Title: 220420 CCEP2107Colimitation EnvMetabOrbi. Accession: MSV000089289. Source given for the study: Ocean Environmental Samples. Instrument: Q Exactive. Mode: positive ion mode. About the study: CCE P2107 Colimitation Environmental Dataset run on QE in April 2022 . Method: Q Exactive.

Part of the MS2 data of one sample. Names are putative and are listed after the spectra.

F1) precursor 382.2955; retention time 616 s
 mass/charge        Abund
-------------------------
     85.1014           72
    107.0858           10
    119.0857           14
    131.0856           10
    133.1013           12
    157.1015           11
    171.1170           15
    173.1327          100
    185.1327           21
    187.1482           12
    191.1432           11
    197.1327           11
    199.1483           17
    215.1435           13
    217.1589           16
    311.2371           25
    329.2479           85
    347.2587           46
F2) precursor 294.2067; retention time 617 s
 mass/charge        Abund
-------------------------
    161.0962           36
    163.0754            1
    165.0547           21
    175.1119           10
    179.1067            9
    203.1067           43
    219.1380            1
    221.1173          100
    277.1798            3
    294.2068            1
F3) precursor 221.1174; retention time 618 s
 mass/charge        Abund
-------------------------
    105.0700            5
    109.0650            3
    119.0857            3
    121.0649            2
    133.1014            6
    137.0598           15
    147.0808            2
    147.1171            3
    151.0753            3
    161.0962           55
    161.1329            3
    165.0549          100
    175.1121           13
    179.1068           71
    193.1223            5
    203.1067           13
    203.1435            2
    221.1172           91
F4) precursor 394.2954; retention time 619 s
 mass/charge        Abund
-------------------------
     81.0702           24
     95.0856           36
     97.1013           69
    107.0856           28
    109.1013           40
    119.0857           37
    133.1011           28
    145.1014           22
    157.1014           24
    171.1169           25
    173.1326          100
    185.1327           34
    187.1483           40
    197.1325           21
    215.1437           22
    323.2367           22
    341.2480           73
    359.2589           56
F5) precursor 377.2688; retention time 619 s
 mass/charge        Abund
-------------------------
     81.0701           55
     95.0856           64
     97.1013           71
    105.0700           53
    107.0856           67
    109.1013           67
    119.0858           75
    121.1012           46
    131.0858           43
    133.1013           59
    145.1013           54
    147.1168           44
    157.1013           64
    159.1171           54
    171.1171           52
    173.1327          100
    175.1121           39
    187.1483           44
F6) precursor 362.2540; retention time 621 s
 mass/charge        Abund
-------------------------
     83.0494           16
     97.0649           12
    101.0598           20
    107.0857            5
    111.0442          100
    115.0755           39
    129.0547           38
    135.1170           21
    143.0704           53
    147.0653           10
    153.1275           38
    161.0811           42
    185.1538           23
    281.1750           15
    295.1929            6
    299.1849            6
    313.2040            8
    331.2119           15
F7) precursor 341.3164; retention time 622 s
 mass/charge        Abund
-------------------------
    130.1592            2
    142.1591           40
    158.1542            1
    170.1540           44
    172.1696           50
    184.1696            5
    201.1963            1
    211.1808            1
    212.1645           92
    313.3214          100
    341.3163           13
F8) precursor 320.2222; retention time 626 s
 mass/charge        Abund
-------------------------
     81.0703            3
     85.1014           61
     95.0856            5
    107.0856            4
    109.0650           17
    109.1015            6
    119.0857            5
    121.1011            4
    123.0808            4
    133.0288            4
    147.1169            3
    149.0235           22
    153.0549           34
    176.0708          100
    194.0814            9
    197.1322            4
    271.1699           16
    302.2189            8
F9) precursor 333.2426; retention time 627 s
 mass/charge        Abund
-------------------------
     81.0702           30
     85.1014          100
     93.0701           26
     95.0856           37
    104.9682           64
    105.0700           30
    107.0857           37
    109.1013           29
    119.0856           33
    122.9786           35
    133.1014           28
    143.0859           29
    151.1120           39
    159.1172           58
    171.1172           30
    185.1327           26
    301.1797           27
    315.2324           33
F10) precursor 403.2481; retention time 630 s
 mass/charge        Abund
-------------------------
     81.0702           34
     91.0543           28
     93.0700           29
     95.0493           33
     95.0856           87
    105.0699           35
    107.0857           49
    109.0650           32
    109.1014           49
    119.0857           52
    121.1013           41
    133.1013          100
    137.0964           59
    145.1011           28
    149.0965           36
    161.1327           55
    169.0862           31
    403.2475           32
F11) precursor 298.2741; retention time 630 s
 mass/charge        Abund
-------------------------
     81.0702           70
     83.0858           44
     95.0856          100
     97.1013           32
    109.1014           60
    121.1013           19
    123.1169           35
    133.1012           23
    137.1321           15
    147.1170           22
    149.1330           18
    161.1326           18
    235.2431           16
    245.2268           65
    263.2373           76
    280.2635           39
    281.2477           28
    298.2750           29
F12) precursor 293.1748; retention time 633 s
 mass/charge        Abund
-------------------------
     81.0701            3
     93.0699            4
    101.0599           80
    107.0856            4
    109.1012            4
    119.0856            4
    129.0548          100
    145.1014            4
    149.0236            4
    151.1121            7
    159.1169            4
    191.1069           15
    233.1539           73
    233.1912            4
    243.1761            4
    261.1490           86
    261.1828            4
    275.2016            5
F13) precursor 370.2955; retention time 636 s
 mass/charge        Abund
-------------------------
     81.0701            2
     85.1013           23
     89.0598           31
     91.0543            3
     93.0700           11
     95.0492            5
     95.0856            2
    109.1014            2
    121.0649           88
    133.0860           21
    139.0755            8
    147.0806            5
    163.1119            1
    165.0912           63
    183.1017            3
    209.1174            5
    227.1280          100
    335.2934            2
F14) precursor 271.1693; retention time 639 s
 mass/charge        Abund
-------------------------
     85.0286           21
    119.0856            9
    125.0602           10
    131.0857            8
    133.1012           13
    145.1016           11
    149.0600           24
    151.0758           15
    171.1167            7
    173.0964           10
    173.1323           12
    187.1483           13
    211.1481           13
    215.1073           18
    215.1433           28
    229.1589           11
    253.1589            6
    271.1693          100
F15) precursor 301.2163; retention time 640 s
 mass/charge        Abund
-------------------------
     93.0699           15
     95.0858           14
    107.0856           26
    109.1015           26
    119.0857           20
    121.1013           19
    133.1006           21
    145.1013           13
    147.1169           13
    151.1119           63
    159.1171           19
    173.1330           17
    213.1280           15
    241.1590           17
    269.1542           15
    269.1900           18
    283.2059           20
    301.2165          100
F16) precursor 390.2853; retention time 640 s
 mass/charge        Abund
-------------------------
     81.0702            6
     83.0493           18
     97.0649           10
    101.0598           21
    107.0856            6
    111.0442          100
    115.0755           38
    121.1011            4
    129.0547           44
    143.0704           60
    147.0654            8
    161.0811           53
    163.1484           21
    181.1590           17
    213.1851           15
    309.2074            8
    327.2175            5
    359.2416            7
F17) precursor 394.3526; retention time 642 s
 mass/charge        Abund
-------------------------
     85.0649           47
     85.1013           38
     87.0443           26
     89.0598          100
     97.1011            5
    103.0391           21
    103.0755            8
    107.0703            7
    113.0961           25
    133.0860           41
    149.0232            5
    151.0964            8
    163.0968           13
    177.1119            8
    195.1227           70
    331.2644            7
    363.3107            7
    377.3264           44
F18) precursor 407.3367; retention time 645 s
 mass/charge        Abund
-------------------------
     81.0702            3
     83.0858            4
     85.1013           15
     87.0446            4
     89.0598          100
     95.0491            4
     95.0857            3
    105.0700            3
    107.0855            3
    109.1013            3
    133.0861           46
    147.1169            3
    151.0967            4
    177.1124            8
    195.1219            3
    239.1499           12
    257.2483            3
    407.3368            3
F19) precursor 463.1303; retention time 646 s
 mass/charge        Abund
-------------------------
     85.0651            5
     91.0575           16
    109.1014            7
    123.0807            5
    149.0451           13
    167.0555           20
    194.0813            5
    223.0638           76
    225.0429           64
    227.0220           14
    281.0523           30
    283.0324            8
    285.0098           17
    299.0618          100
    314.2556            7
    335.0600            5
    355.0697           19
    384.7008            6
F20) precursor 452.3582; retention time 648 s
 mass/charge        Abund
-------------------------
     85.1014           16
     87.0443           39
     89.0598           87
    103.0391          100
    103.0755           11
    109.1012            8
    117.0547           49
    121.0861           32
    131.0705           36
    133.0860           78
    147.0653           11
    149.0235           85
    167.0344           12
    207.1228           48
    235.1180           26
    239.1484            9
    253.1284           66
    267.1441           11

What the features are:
F1 (382.2955): C22H40NO4+; most likely C22H36O4 as [M+NH4]+. No structure assigned.
Peak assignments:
  85.1014 = C6H13+
  107.0858 = C8H11+
  119.0857 = C9H11+
  131.0856 = C10H11+
  157.1015 = C12H13+
  171.1170 = C13H15+
  173.1327 = C13H17+
  185.1327 = C14H17+ (loss of C8H23NO4)
  187.1482 = C14H19+ (loss of C8H21NO4)
  191.1432 = C13H19O+ (loss of C9H21NO3)
  197.1327 = C15H17+ (loss of C7H23NO4)
  199.1483 = C15H19+ (loss of C7H21NO4)
  311.2371 = C22H31O+ (loss of H9NO3)
  329.2479 = C22H33O2+ (loss of 2 H2O + NH3)
  347.2587 = C22H35O3+ (loss of H2O + NH3)
F2 (294.2067): The ion is C17H28NO3+. Likely class: Benzene and substituted derivatives.
Peak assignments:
  161.0962 = C11H13O+ (loss of C6H15NO2)
  165.0547 = C9H9O3+ (loss of C8H19N)
  175.1119 = C12H15O+ (loss of C5H13NO2)
  179.1067 = C11H15O2+ (loss of C6H13NO)
  221.1173 = C13H17O3+ (loss of C4H11N)
  294.2068 = C17H28NO3+ precursor
F3 (221.1174): The ion is C13H17O3+.
Peak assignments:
  105.0700 = C8H9+ (loss of C5H8O3)
  137.0598 = C8H9O2+ (loss of C5H8O)
  161.0962 = C11H13O+ (loss of C2H4O2)
  165.0549 = C9H9O3+ (loss of C4H8)
  175.1121 = C12H15O+ (loss of CH2O2)
  179.1068 = C11H15O2+ (loss of C2H2O)
  193.1223 = C12H17O2+ (loss of CO)
  203.1067 = C13H15O2+ (loss of H2O)
  221.1172 = C13H17O3+ precursor
F4 (394.2954): C23H40NO4+; most likely C23H36O4 as [M+NH4]+. No structure assigned.
Peak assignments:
  81.0702 = C6H9+
  95.0856 = C7H11+
  97.1013 = C7H13+
  107.0856 = C8H11+
  109.1013 = C8H13+
  119.0857 = C9H11+
  157.1014 = C12H13+
  171.1169 = C13H15+
  173.1326 = C13H17+
  185.1327 = C14H17+
  187.1483 = C14H19+
  197.1325 = C15H17+ (loss of C8H23NO4)
  215.1437 = C15H19O+ (loss of C8H21NO3)
  323.2367 = C23H31O+ (loss of H9NO3)
  341.2480 = C23H33O2+ (loss of 2 H2O + NH3)
  359.2589 = C23H35O3+ (loss of H2O + NH3)
F5 (377.2688): C23H37O4+; most likely C23H36O4 as [M+H]+. No structure assigned.
Peak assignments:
  81.0701 = C6H9+
  95.0856 = C7H11+
  97.1013 = C7H13+
  105.0700 = C8H9+
  107.0856 = C8H11+
  109.1013 = C8H13+
  119.0858 = C9H11+
  121.1012 = C9H13+
  131.0858 = C10H11+
  147.1168 = C11H15+
  157.1013 = C12H13+
  159.1171 = C12H15+
  171.1171 = C13H15+
  173.1327 = C13H17+
  175.1121 = C12H15O+
  187.1483 = C14H19+ (loss of C9H18O4)
F6 (362.2540): C18H36NO6+; most likely C18H32O6 as [M+NH4]+. No structure assigned.
Peak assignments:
  83.0494 = C5H7O+
  97.0649 = C6H9O+
  101.0598 = C5H9O2+
  107.0857 = C8H11+
  111.0442 = C6H7O2+
  115.0755 = C6H11O2+
  129.0547 = C6H9O3+
  135.1170 = C10H15+
  143.0704 = C7H11O3+
  147.0653 = C6H11O4+
  153.1275 = C10H17O+
  161.0811 = C7H13O4+
  185.1538 = C11H21O2+ (loss of C7H15NO4)
  281.1750 = C16H25O4+ (loss of C2H11NO2)
  299.1849 = C16H27O5+ (loss of C2H9NO)
  331.2119 = C17H31O6+ (loss of CH5N)
F7 (341.3164): The ion is C20H41N2O2+.
Peak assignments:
  142.1591 = C9H20N+ (loss of C11H21NO2)
  170.1540 = C10H20NO+ (loss of C10H21NO)
  172.1696 = C10H22NO+ (loss of C10H19NO)
  184.1696 = C11H22NO+ (loss of C9H19NO)
  212.1645 = C12H22NO2+ (loss of C8H19N)
  313.3214 = C19H41N2O+ (loss of CO)
  341.3163 = C20H41N2O2+ precursor
F8 (320.2222): The ion is C19H30NO3+. Likely class: Benzene and substituted derivatives.
Peak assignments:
  85.1014 = C6H13+
  95.0856 = C7H11+
  107.0856 = C8H11+
  109.0650 = C7H9O+
  109.1015 = C8H13+
  119.0857 = C9H11+
  121.1011 = C9H13+ (loss of C10H17NO3)
  123.0808 = C8H11O+ (loss of C11H19NO2)
  133.0288 = C8H5O2+ (loss of C11H25NO)
  149.0235 = C8H5O3+ (loss of C11H25N)
  153.0549 = C8H9O3+ (loss of C11H21N)
  176.0708 = C10H10NO2+ (loss of C9H20O)
  194.0814 = C10H12NO3+ (loss of C9H18)
  271.1699 = C18H23O2+ (loss of CH7NO)
F9 (333.2426): The ion is C21H33O3+.
Peak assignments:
  81.0702 = C6H9+
  85.1014 = C6H13+
  93.0701 = C7H9+
  95.0856 = C7H11+
  105.0700 = C8H9+
  107.0857 = C8H11+
  109.1013 = C8H13+
  119.0856 = C9H11+
  143.0859 = C11H11+ (loss of C10H22O3)
  151.1120 = C10H15O+ (loss of C11H18O2)
  159.1172 = C12H15+ (loss of C9H18O3)
  171.1172 = C13H15+ (loss of C8H18O3)
  185.1327 = C14H17+ (loss of C7H16O3)
  315.2324 = C21H31O2+ (loss of H2O)
F10 (403.2481): The ion is C24H35O5+.
Peak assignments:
  81.0702 = C6H9+
  91.0543 = C7H7+
  93.0700 = C7H9+
  95.0493 = C6H7O+
  95.0856 = C7H11+
  105.0699 = C8H9+
  107.0857 = C8H11+
  109.0650 = C7H9O+
  109.1014 = C8H13+
  119.0857 = C9H11+
  121.1013 = C9H13+
  137.0964 = C9H13O+
  149.0965 = C10H13O+
  161.1327 = C12H17+
  169.0862 = C9H13O3+
  403.2475 = C24H35O5+ precursor
F11 (298.2741): The ion is C18H36NO2+. Likely class: Fatty Acyls.
Peak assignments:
  81.0702 = C6H9+
  83.0858 = C6H11+
  95.0856 = C7H11+
  97.1013 = C7H13+
  109.1014 = C8H13+ (loss of C10H23NO2)
  121.1013 = C9H13+ (loss of C9H23NO2)
  123.1169 = C9H15+ (loss of C9H21NO2)
  137.1321 = C10H17+ (loss of C8H19NO2)
  147.1170 = C11H15+ (loss of C7H21NO2)
  149.1330 = C11H17+ (loss of C7H19NO2)
  161.1326 = C12H17+ (loss of C6H19NO2)
  235.2431 = C17H31+ (loss of CH5NO2)
  245.2268 = C18H29+ (loss of 2 H2O + NH3)
  263.2373 = C18H31O+ (loss of H2O + NH3)
  280.2635 = C18H34NO+ (loss of H2O)
  281.2477 = C18H33O2+ (loss of NH3)
  298.2750 = C18H36NO2+ precursor
F12 (293.1748): C17H25O4+; most likely C17H24O4 as [M+H]+. No structure assigned.
Candidates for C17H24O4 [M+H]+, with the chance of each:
  COC(=O)CCCC(=O)c1cc(C(C)C)c(OC)cc1C: 11%
  methyl 5-(4-ethoxy-2,3,6-trimethylphenyl)-5-oxopentanoate, CCOc1cc(C)c(C(=O)CCCC(=O)OC)c(C)c1C: 6%
  something else: 83%
Peak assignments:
  101.0599 = C5H9O2+ (loss of C12H16O2)
  107.0856 = C8H11+ (loss of C9H14O4)
  109.1012 = C8H13+ (loss of C9H12O4)
  129.0548 = C6H9O3+ (loss of C11H16O)
  151.1121 = C10H15O+ (loss of C7H10O3)
  191.1069 = C12H15O2+ (loss of C5H10O2)
  233.1539 = C15H21O2+ (loss of C2H4O2)
  261.1490 = C16H21O3+ (loss of CH4O)
F13 (370.2955): C21H40NO4+; most likely C21H36O4 as [M+NH4]+. No structure assigned. Likely class: Phenol ethers.
Candidates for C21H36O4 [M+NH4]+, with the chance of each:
  CCCCCCC(C)(C)c1ccc(OCCOCCOCCO)cc1: 29%
  something else: 71%
Peak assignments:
  85.1013 = C6H13+
  93.0700 = C7H9+
  95.0492 = C6H7O+
  121.0649 = C8H9O+
  139.0755 = C8H11O2+
  147.0806 = C10H11O+
  165.0912 = C10H13O2+
  227.1280 = C12H19O4+ (loss of C9H21N)
F14 (271.1693): The ion is C18H23O2+.
Peak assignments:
  85.0286 = C4H5O2+ (loss of C14H18)
  119.0856 = C9H11+ (loss of C9H12O2)
  125.0602 = C7H9O2+ (loss of C11H14)
  131.0857 = C10H11+ (loss of C8H12O2)
  149.0600 = C9H9O2+ (loss of C9H14)
  151.0758 = C9H11O2+ (loss of C9H12)
  171.1167 = C13H15+ (loss of C5H8O2)
  173.0964 = C12H13O+ (loss of C6H10O)
  173.1323 = C13H17+ (loss of C5H6O2)
  187.1483 = C14H19+ (loss of C4H4O2)
  211.1481 = C16H19+ (loss of C2H4O2)
  215.1073 = C14H15O2+ (loss of C4H8)
  215.1433 = C15H19O+ (loss of C3H4O)
  229.1589 = C16H21O+ (loss of C2H2O)
  253.1589 = C18H21O+ (loss of H2O)
  271.1693 = C18H23O2+ precursor
F15 (301.2163): The ion is C20H29O2+.
Peak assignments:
  93.0699 = C7H9+
  95.0858 = C7H11+
  107.0856 = C8H11+ (loss of C12H18O2)
  109.1015 = C8H13+ (loss of C12H16O2)
  119.0857 = C9H11+ (loss of C11H18O2)
  121.1013 = C9H13+ (loss of C11H16O2)
  147.1169 = C11H15+ (loss of C9H14O2)
  151.1119 = C10H15O+ (loss of C10H14O)
  159.1171 = C12H15+ (loss of C8H14O2)
  173.1330 = C13H17+ (loss of C7H12O2)
  213.1280 = C15H17O+ (loss of C5H12O)
  241.1590 = C17H21O+ (loss of C3H8O)
  269.1900 = C19H25O+ (loss of CH4O)
  283.2059 = C20H27O+ (loss of H2O)
  301.2165 = C20H29O2+ precursor
F16 (390.2853): C20H40NO6+; most likely C20H36O6 as [M+NH4]+. No structure assigned.
Peak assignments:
  81.0702 = C6H9+
  83.0493 = C5H7O+
  97.0649 = C6H9O+
  101.0598 = C5H9O2+
  107.0856 = C8H11+
  111.0442 = C6H7O2+
  115.0755 = C6H11O2+
  121.1011 = C9H13+
  129.0547 = C6H9O3+
  143.0704 = C7H11O3+
  147.0654 = C6H11O4+
  161.0811 = C7H13O4+
  163.1484 = C12H19+
  181.1590 = C12H21O+
  213.1851 = C13H25O2+ (loss of C7H15NO4)
  327.2175 = C18H31O5+ (loss of C2H9NO)
F17 (394.3526): C21H48NO5+; most likely C21H44O5 as [M+NH4]+. No structure assigned. Likely class: Organooxygen compounds.
Candidates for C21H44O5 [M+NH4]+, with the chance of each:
  2-[2-[2-(2-tridecoxyethoxy)ethoxy]ethoxy]ethanol, CCCCCCCCCCCCCOCCOCCOCCOCCO: 39%
  2-[2-[2-[2-(11-methyldodecoxy)ethoxy]ethoxy]ethoxy]ethanol, CC(C)CCCCCCCCCCOCCOCCOCCOCCO: 11%
  CCCCCCCCCC(C)CCOCCOCCOCCOCCO (in silico): 3%
  something else: 47%
Peak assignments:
  85.0649 = C5H9O+
  85.1013 = C6H13+
  87.0443 = C4H7O2+
  97.1011 = C7H13+
  103.0391 = C4H7O3+
  103.0755 = C5H11O2+
  107.0703 = C4H11O3+
  113.0961 = C7H13O+
  151.0964 = C6H15O4+
  163.0968 = C7H15O4+
  195.1227 = C8H19O5+ (loss of C13H29N)
  363.3107 = C20H43O5+ (loss of CH5N)
  377.3264 = C21H45O5+ (loss of NH3)
F18 (407.3367): Formula C22H46O6, ion [M+H]+. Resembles Laureth-5 (CCCCCCCCCCCCOCCOCCOCCOCCOCCO) but not peak for peak; possibly an isomer. Chain, branch and double-bond positions are not determined. Belongs to Organooxygen compounds.
Peak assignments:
  85.1013 = C6H13+
  151.0967 = C6H15O4+
  239.1499 = C10H23O6+ (loss of C12H24)
  407.3368 = C22H47O6+ precursor
F19 (463.1303): C23H25F3N2O5S, [M+H-2H2O]+, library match (level 2). SMILES CC1CN(c2ccc(OC(F)(F)F)cc2)CC(C)N1S(=O)(=O)c1cccc2c1CC(C(=O)O)C2 Stereochemistry is not determined.
Peak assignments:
  91.0575 = C4H11S+
  281.0523 = C16H7F2N2O+ (loss of C7H15FO2S)
  299.0618 = C16H13NO3S+•
  355.0697 = C19H10F3N2O2+ (loss of C4H12OS)
F20 (452.3582): C23H50NO7+; most likely C23H46O7 as [M+NH4]+. No structure assigned. Likely class: Carboxylic acids and derivatives.
Peak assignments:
  85.1014 = C6H13+
  87.0443 = C4H7O2+
  89.0598 = C4H9O2+
  103.0391 = C4H7O3+
  103.0755 = C5H11O2+
  109.1012 = C8H13+
  117.0547 = C5H9O3+
  121.0861 = C5H13O3+
  131.0705 = C6H11O3+
  147.0653 = C6H11O4+
  207.1228 = C9H19O5+
  235.1180 = C10H19O6+
  239.1484 = C10H23O6+
  253.1284 = C10H21O7+ (loss of C13H29N)
  267.1441 = C11H23O7+ (loss of C12H27N)
